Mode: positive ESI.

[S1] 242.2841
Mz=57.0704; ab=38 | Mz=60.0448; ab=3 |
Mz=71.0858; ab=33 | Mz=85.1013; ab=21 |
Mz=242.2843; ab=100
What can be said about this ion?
The ion is C16H36N+. Observed at 284 s.
Assigned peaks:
- 242.2843: C16H36N+ precursor
- 85.1013: C6H13+
- 71.0858: C5H11+
- 57.0704: C4H9+

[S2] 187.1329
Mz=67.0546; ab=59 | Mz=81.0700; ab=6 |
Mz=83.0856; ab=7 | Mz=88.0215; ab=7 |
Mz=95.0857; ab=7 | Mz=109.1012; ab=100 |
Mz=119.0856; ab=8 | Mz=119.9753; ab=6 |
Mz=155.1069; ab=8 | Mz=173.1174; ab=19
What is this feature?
C10H19O3+; most likely C10H18O3 as [M+H]+. No structure assigned. Observed at 276 s.
Candidates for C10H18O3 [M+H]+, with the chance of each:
- Methyl 9-oxononanoate, COC(=O)CCCCCCCC=O 0.33
- something else 0.67
Assigned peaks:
- 173.1174: C9H17O3+
- 155.1069: C9H15O2+
- 119.0856: C9H11+
- 109.1012: C8H13+
- 95.0857: C7H11+
- 83.0856: C6H11+
- 81.0700: C6H9+
- 67.0546: C5H7+

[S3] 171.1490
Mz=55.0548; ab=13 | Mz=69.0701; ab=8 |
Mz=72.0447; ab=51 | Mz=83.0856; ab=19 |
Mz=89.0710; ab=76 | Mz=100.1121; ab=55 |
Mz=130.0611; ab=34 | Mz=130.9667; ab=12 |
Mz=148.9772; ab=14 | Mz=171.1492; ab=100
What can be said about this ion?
C9H19N2O+; most likely C9H18N2O as [M+H]+. No structure assigned. Observed at 275 s.
Assigned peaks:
- 171.1492: C9H19N2O+ precursor
- 100.1121: C6H14N+
- 89.0710: C3H9N2O+
- 83.0856: C6H11+
- 72.0447: C3H6NO+
- 69.0701: C5H9+
- 55.0548: C4H7+

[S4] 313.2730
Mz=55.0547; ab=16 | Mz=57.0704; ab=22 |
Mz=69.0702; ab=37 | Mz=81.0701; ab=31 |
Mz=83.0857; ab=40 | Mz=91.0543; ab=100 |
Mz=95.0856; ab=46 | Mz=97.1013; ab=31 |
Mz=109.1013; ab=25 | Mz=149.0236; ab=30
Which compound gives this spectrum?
The ion is C19H37O3+. Observed at 276 s.
Assigned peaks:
- 109.1013: C8H13+
- 97.1013: C7H13+
- 95.0856: C7H11+
- 91.0543: C7H7+
- 83.0857: C6H11+
- 81.0701: C6H9+
- 69.0702: C5H9+
- 57.0704: C4H9+
- 55.0547: C4H7+

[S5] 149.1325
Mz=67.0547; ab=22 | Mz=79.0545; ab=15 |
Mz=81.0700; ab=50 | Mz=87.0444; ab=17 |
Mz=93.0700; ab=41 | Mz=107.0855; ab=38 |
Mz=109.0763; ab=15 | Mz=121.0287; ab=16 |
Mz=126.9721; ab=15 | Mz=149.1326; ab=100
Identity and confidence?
The ion is C11H17+. Observed at 276 s.
Assigned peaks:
- 149.1326: C11H17+ precursor
- 107.0855: C8H11+
- 93.0700: C7H9+
- 81.0700: C6H9+
- 79.0545: C6H7+
- 67.0547: C5H7+

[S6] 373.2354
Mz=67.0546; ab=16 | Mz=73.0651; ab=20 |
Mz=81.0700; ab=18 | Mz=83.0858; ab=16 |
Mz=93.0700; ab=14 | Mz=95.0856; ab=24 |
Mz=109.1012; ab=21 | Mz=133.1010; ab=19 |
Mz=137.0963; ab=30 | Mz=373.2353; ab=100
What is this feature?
The ion is C23H33O4+. This ion alone may not settle the call. Observed at 280 s.
Assigned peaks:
- 373.2353: C23H33O4+ precursor
- 137.0963: C9H13O+
- 133.1010: C10H13+
- 109.1012: C8H13+
- 95.0856: C7H11+
- 93.0700: C7H9+
- 83.0858: C6H11+
- 81.0700: C6H9+
- 73.0651: C4H9O+
- 67.0546: C5H7+

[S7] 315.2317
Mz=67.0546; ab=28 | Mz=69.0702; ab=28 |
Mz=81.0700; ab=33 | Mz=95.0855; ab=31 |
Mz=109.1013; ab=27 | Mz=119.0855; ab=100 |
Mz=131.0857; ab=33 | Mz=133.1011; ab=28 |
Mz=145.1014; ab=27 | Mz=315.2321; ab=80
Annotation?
The ion is C21H31O2+. Observed at 283 s.
Assigned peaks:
- 315.2321: C21H31O2+ precursor
- 145.1014: C11H13+
- 133.1011: C10H13+
- 131.0857: C10H11+
- 119.0855: C9H11+
- 109.1013: C8H13+
- 95.0855: C7H11+
- 81.0700: C6H9+
- 69.0702: C5H9+
- 67.0546: C5H7+

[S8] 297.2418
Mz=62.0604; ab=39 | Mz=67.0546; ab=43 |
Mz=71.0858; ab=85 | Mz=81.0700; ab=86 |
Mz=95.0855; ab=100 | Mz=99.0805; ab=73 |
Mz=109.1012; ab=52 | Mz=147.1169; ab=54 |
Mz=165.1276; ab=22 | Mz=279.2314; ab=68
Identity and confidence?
The ion is C18H33O3+. Observed at 279 s.
Assigned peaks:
- 279.2314: C18H31O2+
- 165.1276: C11H17O+
- 147.1169: C11H15+
- 109.1012: C8H13+
- 99.0805: C6H11O+
- 95.0855: C7H11+
- 81.0700: C6H9+
- 71.0858: C5H11+
- 67.0546: C5H7+

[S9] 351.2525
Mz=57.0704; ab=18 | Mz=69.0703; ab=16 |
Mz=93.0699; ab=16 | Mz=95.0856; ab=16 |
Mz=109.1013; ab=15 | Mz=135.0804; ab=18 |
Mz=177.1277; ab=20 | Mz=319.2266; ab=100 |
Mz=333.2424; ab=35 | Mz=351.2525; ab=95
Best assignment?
The ion is C21H35O4+. Observed at 282 s.
Assigned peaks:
- 351.2525: C21H35O4+ precursor
- 333.2424: C21H33O3+
- 319.2266: C20H31O3+
- 177.1277: C12H17O+
- 135.0804: C9H11O+
- 109.1013: C8H13+
- 95.0856: C7H11+
- 93.0699: C7H9+
- 69.0703: C5H9+
- 57.0704: C4H9+

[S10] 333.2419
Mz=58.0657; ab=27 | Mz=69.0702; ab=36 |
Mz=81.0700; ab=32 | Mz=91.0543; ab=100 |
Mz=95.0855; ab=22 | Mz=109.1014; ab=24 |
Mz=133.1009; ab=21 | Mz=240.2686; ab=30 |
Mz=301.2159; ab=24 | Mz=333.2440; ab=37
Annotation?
The ion is C21H33O3+. Co-elutes with S9, which gives this ion as a fragment: possibly formed in the source. Observed at 278 s.
Assigned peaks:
- 333.2440: C21H33O3+ precursor
- 301.2159: C20H29O2+
- 133.1009: C10H13+
- 109.1014: C8H13+
- 95.0855: C7H11+
- 91.0543: C7H7+
- 81.0700: C6H9+
- 69.0702: C5H9+

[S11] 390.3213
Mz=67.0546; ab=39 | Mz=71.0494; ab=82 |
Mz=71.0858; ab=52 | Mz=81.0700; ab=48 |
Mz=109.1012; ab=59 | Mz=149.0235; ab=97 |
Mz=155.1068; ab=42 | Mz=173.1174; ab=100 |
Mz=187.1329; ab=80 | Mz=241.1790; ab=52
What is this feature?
C21H44NO5+; most likely C21H40O5 as [M+NH4]+. No structure assigned. Observed at 280 s.
Assigned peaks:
- 187.1329: C10H19O3+
- 173.1174: C9H17O3+
- 155.1068: C9H15O2+
- 109.1012: C8H13+
- 81.0700: C6H9+
- 71.0858: C5H11+
- 71.0494: C4H7O+
- 67.0546: C5H7+

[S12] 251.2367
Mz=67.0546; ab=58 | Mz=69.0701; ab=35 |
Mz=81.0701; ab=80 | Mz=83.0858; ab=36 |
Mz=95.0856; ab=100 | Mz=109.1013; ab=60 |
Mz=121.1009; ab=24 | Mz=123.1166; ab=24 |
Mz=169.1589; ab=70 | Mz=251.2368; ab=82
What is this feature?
The ion is C17H31O+. Observed at 284 s.
Assigned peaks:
- 251.2368: C17H31O+ precursor
- 169.1589: C11H21O+
- 123.1166: C9H15+
- 121.1009: C9H13+
- 109.1013: C8H13+
- 95.0856: C7H11+
- 83.0858: C6H11+
- 81.0701: C6H9+
- 69.0701: C5H9+
- 67.0546: C5H7+

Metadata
Source given for the study: environmental samples
Acquired on: Q Exactive
Preparation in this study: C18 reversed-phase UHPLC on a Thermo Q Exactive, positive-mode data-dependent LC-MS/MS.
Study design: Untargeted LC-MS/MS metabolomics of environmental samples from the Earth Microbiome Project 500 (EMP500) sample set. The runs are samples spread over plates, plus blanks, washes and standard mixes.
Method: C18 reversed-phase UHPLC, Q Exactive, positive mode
Project: EMP 500 Metabolomics
Keywords: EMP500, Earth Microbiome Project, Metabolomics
